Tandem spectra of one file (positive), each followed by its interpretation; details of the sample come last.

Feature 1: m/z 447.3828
Abundant: 165.0908 [C10H13O2+]
Less abundant: 57.0696 [C4H9+] 71.0854 [C5H11+] 73.0466 83.0854 [C6H11+] 85.1008 [C6H13+] 97.1008 [C7H13+] 111.1166 [C8H15+] 135.0803 [C9H11O+] 149.0231 163.0752 [C10H11O2+] 163.1112 [C11H15O+] 181.0860 [C10H13O3+] 361.0282 429.3746 447.3849 [precursor]
Low abundance: 69.0699 [C5H9+] 177.0907 [C11H13O2+]
ID: Ion formula C29H51O3+; adduct and structure open. It comes off at 23.9 min.

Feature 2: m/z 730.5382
Abundant: 184.0731 [C5H15NO4P+]
Less abundant: 86.0962 [C5H12N+] 146.9815 525.4796 547.4624 671.4557 730.5324 [precursor]
Low abundance: 546.4601
ID: Likely formula C40H76NO8P ([M+H]+, ion C40H77NO8P+). It comes off at 24.2 min.

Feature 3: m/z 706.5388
Abundant: 184.0733 [C5H15NO4P+]
Less abundant: 185.0764 186.0776
Low abundance: 86.0963
ID: Fragments are those of a phosphatidylcholine. Mass fits PC 30:0, C38H76NO8P, as [M+H]+. It comes off at 24.1 min.

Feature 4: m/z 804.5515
Abundant: 146.9817 [C2H5NaO4P+] 621.4848
Less abundant: 86.0964 [C5H12N+] 184.0732 599.5029 [C39H67O4+] 745.4764 [C41H71NaO8P+ loss of C3H9N] 804.5502 [precursor]
Low abundance: 465.2375
ID: Likely formula C44H80NO8P ([M+Na]+, ion C44H80NNaO8P+). Likely class: Glycerophospholipids. It comes off at 23.6 min.

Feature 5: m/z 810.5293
Abundant: 184.0732 [C5H15NO4P+] 185.0764
Less abundant: 86.0962 [C5H12N+] 186.0776
Low abundance: 124.9995 [C2H6O4P+]
ID: Ion formula C44H77NO10P+; adduct and structure open. Likely class: Glycerophospholipids. It comes off at 24.4 min.
Possible structures (probability): 10% CCCCCCCCCCCCCCCC(=O)OCC(COP(=O)([O-])OCC[N+](C)(C)C)OC(=O)CCCC=CCC1C=CC(=O)C1=CC1OC1CCCCC as [M+H]+; 9% CCCCCC(=O)C=CC=CCCCCCCCC(=O)OCC(COP(=O)(O)OCC[N+](C)(C)C)OC(=O)CCCCCCCCc1oc(CCC)c(C)c1C as [M+H]+; 7% CCC=CCC(O)C=CC=CCCCCCCCC(=O)OC(COC(=O)CCCCCCCCc1oc(CCC)c(C)c1C)COP(=O)(O)OCC[N+](C)(C)C as [M+H]+; 7% CCC=CCC=CC=CC(O)CCCCCCCC(=O)OC(COC(=O)CCCCCCCCc1oc(CCC)c(C)c1C)COP(=O)(O)OCC[N+](C)(C)C as [M+H]+; 7% CCCCCC=CC=CC(=O)CCCCCCCC(=O)OCC(COP(=O)(O)OCC[N+](C)(C)C)OC(=O)CCCCCCCCc1oc(CCC)c(C)c1C as [M+H]+; 60% something else

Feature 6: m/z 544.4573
Abundant: 355.2843 [C21H39O4+ loss of C10H23NO2] 383.3155 [C23H43O4+ loss of C8H19NO2]
Less abundant: 81.0700 [C6H9+] 95.0856 [C7H11+] 104.1070 127.1118 [C8H15O+] 155.1431 [C10H19O+] 184.0733 [C9H12O4+•]
Low abundance: 71.0857 [C5H11+]
ID: Ion formula C31H62NO6+; adduct and structure open. Likely class: Glycerolipids. It comes off at 24.3 min.

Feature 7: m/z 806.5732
Abundant: 86.0968 [C5H12N+] 184.0739
Less abundant: 125.0003 [C2H6O4P+]
ID: PC 38:6, C46H80NO8P, [M+H]+; phosphatidylcholine by its class-specific fragments. It comes off at 23.8 min.

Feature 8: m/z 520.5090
Abundant: 264.2682 [C18H34N+]
Less abundant: 104.1069 [C5H14NO+] 184.0730 252.2682 [C17H34N+] 282.2788 [C18H36NO+]
Low abundance: 520.5074 [precursor]
ID: Ion formula C34H66NO2+; adduct and structure open. Likely class: Sphingolipids. It comes off at 24.3 min.

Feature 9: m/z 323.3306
Abundant: 71.0490 [C4H7O+] 81.0697 [C6H9+] 95.0853 [C7H11+] 109.1009 [C8H13+] 197.1897 [C13H25O+ loss of C9H18]
Less abundant: 55.0543 [C4H7+] 57.0699 [C4H9+] 67.0542 [C5H7+] 69.0697 [C5H9+] 71.0854 [C5H11+] 83.0854 [C6H11+] 85.0648 [C5H9O+] 85.1010 [C6H13+] 97.1010 [C7H13+] 111.1169 [C8H15+] 123.1165 [C9H15+] 183.1738 [C12H23O+ loss of C10H20] 323.3321 [precursor]
ID: Ion formula C22H43O+; adduct and structure open. It comes off at 24.2 min.

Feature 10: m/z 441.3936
Abundant: 99.0436 [C5H7O2+] 101.0592 [C5H9O2+] 111.0436 [C6H7O2+] 129.0541 [C6H9O3+]
Less abundant: 71.0854 [C5H11+] 83.0488 [C5H7O+] 147.0647 [C6H11O4+] 159.0645 [C7H11O4+] 352.1125
Low abundance: 57.0699 [C4H9+] 85.1009 [C6H13+]
ID: Formula C27H52O4 ([M+H]+), rings plus double bonds: 2. No structure assigned. It comes off at 24.2 min.

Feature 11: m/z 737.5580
Abundant: 554.4913 [C37H64NO2+ loss of C3H15NNaO4P] 678.4839 [C37H70NNaO6P+ loss of C3H9N]
Less abundant: 86.0963 [C5H12N+] 146.9815 [C2H5NaO4P+] 184.0730 737.5564 [precursor]
Low abundance: 185.0761 514.5000
ID: Likely formula C40H79N2O6P ([M+Na]+, ion C40H79N2NaO6P+). It comes off at 23.5 min.

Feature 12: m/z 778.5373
Abundant: 146.9817 [C2H5NaO4P+] 595.4697
Less abundant: 86.0964 [C5H12N+] 184.0732 573.4875 [C37H65O4+] 719.4616 [C39H69NaO8P+ loss of C3H9N] 778.5352 [precursor]
Low abundance: 463.2226
ID: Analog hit: PC 34:1 | [M+Na]+ | delta -4.0313 | -H4. That gives C42H78NO8P ([M+Na]+). Suggests four fewer hydrogens (two more double bonds or rings). It comes off at 23.6 min.

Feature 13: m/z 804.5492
Abundant: 146.9813 [C2H5NaO4P+] 621.4850
Less abundant: 86.0961 [C5H12N+] 313.2734 [C19H37O3+] 599.5029 [C39H67O4+] 745.4770 [C41H71NaO8P+ loss of C3H9N] 804.5502 [precursor]
Low abundance: 489.2374 [C25H39NaO6P+]
ID: Likely formula C44H80NO8P ([M+Na]+, ion C44H80NNaO8P+). Likely class: Glycerophospholipids. It comes off at 24.4 min.

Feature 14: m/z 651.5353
Abundant: 81.0695 [C6H9+] 91.0538 [C7H7+] 93.0695 [C7H9+] 95.0851 [C7H11+] 131.0850 [C10H11+] 651.5339 [precursor]
Less abundant: 67.0540 [C5H7+] 71.0853 [C5H11+] 79.0539 [C6H7+] 85.1008 [C6H13+] 97.1007 [C7H13+] 105.0694 [C8H9+] 107.0851 [C8H11+] 109.1007 [C8H13+] 117.0693 [C9H9+] 119.0851 [C9H11+] 145.1007 [C11H13+] 341.3045 [C21H41O3+]
ID: Likely formula C43H72O5 ([M+H-H2O]+, ion C43H71O4+). Likely class: Glycerolipids. It comes off at 24.0 min.

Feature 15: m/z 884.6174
Abundant: 184.0731 [C5H15NO4P+] 884.6052 [precursor]
Low abundance: 86.0965 [C5H12N+] 125.0004 722.5554
ID: Fragments are those of a phosphatidylcholine. Mass fits PC 44:9, C52H86NO8P, as [M+H]+. Only the total of carbons and double bonds is known. It comes off at 24.2 min.

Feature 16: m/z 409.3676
Abundant: 101.0595 [C5H9O2+] 111.0438 [C6H7O2+] 129.0543 [C6H9O3+]
Less abundant: 55.0541 [C4H7+] 55.0569 57.0698 [C4H9+] 71.0855 [C5H11+] 83.0490 [C5H7O+] 85.1012 [C6H13+] 135.1169 [C10H15+] 147.0644 229.0008 271.0282
Low abundance: 69.0698 95.0850 [C7H11+] 97.1009 [C7H13+] 123.1159 [C9H15+] 223.9935
ID: Best ion formula, uncertain: C26H49O3+. It comes off at 23.5 min.

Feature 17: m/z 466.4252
Abundant: 144.1014 [C7H14NO2+] 368.3521 [C23H46NO2+ loss of C6H10O]
Less abundant: 102.0910 [C5H12NO+] 126.0909 [C7H12NO+] 311.2943 [C20H39O2+ loss of C9H17NO] 466.4254 [precursor]
ID: Best ion formula, uncertain: C29H56NO3+. It comes off at 23.6 min.
Possible structures for C29H55NO3 [M+H]+ (probability): 14% CCCCCCCCCCCCCCCCCC(=O)OCCN1C(C)(C)CC(=O)CC1(C)C (in silico); 86% something else

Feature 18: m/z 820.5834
Abundant: 184.0730 [C5H15NO4P+]
Less abundant: 86.0961 [C5H12N+] 185.0764 186.0774
Low abundance: 124.9993 198.0881 [C6H17NO4P+]
ID: Ion formula C47H83NO8P+; adduct and structure open. Likely class: Glycerophospholipids. It comes off at 24.4 min.

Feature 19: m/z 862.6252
Abundant: 264.2682 [C18H34N+]
Less abundant: 252.2682 [C17H34N+] 282.2789 [C18H36NO+] 502.4975 [C34H64NO+] 520.5085 [C34H66NO2+]
Low abundance: 490.4981 [C33H64NO+]
ID: Hex2Cer 18:1;O2/16:0, C46H87NO13, [M+H]+ (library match). It comes off at 24.2 min.

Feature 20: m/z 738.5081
Abundant: 184.0730 [C5H15NO4P+] 313.2733 [C19H37O3+] 597.4865 [C39H65O4+ loss of C2H8NO4P]
Less abundant: 81.0697 [C6H9+] 86.0962 [C5H12N+] 91.0541 [C7H7+] 93.0697 [C7H9+] 95.0854 [C7H11+] 109.1008 [C8H13+] 117.0696 [C9H9+] 119.0852 [C9H11+] 131.0853 [C10H11+] 145.1011 [C11H13+] 201.1635 [C15H21+] 328.2625 [C22H34NO+] 555.4933 679.4847
Low abundance: 105.0700 [C8H9+]
ID: Ion formula C41H73NO8P+; adduct and structure open. Likely class: Glycerophospholipids. It comes off at 23.6 min.

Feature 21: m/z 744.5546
Abundant: 184.0730 [C5H15NO4P+]
Less abundant: 185.0763 186.0776
Low abundance: 86.0962 146.9814
ID: Likely formula C41H78NO8P ([M+H]+, ion C41H79NO8P+). It comes off at 24.0 min.

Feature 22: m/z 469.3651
Abundant: 203.0674 [C10H12NaO3+] 469.3647 [precursor]
Less abundant: 451.3542 [C29H48NaO2+ loss of H2O]
Low abundance: 104.1065 258.9416 454.3407
ID: Ion formula C29H50NaO3+; adduct and structure open. Another ion of the same compound would help confirm this. It comes off at 24.0 min.

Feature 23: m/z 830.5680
Abundant: 146.9816 [C2H5NaO4P+] 184.0731 647.4990
Less abundant: 86.0963 [C5H12N+] 88.0755 [C4H10NO+] 570.5472 625.5178 [C41H69O4+] 771.4901 [C43H73NaO8P+ loss of C3H9N] 830.5649 [precursor]
Low abundance: 95.0854
ID: Ion formula C46H82NNaO8P+; adduct and structure open. Likely class: Glycerophospholipids. It comes off at 23.7 min.

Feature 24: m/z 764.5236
Abundant: 184.0731 [C5H15NO4P+] 623.5019 [C41H67O4+ loss of C2H8NO4P]
Less abundant: 79.0541 [C6H7+] 81.0697 [C6H9+] 85.1010 [C6H13+] 91.0541 [C7H7+] 93.0694 [C7H9+] 95.0856 [C7H11+] 109.1011 [C8H13+] 119.0859 [C9H11+] 123.1165 [C9H15+] 131.0858 [C10H11+] 313.2738 [C19H37O3+] 354.2776 [C24H36NO+]
Low abundance: 86.0965 [C5H12N+] 105.0696 [C8H9+] 117.0700 [C9H9+] 239.2370 [C16H31O+]
ID: Ion formula C43H75NO8P+; adduct and structure open. Likely class: Glycerophospholipids. It comes off at 24.4 min.

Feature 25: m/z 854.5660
Abundant: 146.9804 [C2H5NaO4P+] 671.5002
Less abundant: 86.0955 [C5H12N+] 649.5181 [C43H69O4+] 795.4926 [C45H73NaO8P+ loss of C3H9N] 854.5660 [precursor]
Low abundance: 184.0718 513.2364 [C27H39NaO6P+]
ID: Likely formula C48H82NO8P ([M+Na]+, ion C48H82NNaO8P+). It comes off at 24.2 min.

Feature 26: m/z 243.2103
Abundant: 81.0697 [C6H9+ loss of C12H18] 95.0853 [C7H11+ loss of C11H16] 105.0696 [C8H9+ loss of C10H18] 107.0852 [C8H11+ loss of C10H16] 109.1009 [C8H13+ loss of C10H14] 121.1008 [C9H13+ loss of C9H14] 133.1009 [C10H13+ loss of C8H14] 135.1165 [C10H15+ loss of C8H12] 147.1165 [C11H15+ loss of C7H12] 149.1322 [C11H17+ loss of C7H10] 161.1321 [C12H17+ loss of C6H10] 187.1477 [C14H19+ loss of C4H8] 243.2104 [precursor]
Less abundant: 67.0540 [C5H7+ loss of C13H20] 93.0696 [C7H9+ loss of C11H18] 119.0853 [C9H11+ loss of C9H16] 145.1004 [C11H13+ loss of C7H14] 173.1322 [C13H17+ loss of C5H10]
ID: Ion formula C18H27+; adduct and structure open. It comes off at 24.4 min.

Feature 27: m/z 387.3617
Abundant: 81.0697 [C6H9+] 83.0854 [C6H11+] 95.0854 [C7H11+] 97.1010 [C7H13+] 107.0853 [C8H11+] 109.1010 [C8H13+] 121.1009 [C9H13+] 123.1166 [C9H15+] 135.1166 [C10H15+] 147.1166 [C11H15+] 149.1323 [C11H17+] 161.1323 [C12H17+] 163.1480 [C12H19+] 175.1479 [C13H19+] 189.1636 [C14H21+ loss of C13H26O] 369.3517 [C27H45+ loss of H2O]
Less abundant: 243.2104 [C18H27+ loss of C9H20O] 370.3559
ID: Likely formula C27H46O ([M+H]+, ion C27H47O+). Likely class: Steroids and steroid derivatives. It comes off at 24.4 min.
Possible structures for C27H46O [M+H]+ (probability): 30% Cholestan-3-One, CC(C)CCCC(C)C1CCC2C3CCC4CC(=O)CCC4(C)C3CCC12C; 5% CC(C)CCCC(C)C1CCC2C3CCC4CC(O)CCC45CC35CCC12C; 65% something else

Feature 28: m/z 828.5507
Abundant: 146.9815 [C2H5NaO4P+] 645.4840
Less abundant: 86.0963 [C5H12N+] 184.0730 623.5023 [C41H67O4+] 769.4756 [C43H71NaO8P+ loss of C3H9N] 828.5483 [precursor]
Low abundance: 513.2368
ID: Likely formula C46H80NO8P ([M+Na]+, ion C46H80NNaO8P+). Likely class: Glycerophospholipids. It comes off at 23.8 min.

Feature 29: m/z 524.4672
Abundant: 104.1069 [C5H14NO+] 184.0731 [C9H12O4+•] 368.3521 [C23H46NO2+ loss of C9H16O2]
Less abundant: 86.0964 [C5H12N+] 123.1167 [C9H15+] 311.2943 [C20H39O2+] 506.3598 524.4668 [precursor]
ID: Level 4: C32H62NO4+. It comes off at 23.8 min.

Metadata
Organism: Homo sapiens
Instrument: Orbitrap Eclipse
Material: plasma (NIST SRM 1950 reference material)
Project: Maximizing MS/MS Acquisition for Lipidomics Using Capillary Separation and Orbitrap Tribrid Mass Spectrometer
Keywords: lipidomics, nanoLC, tribrid instrument
Accession: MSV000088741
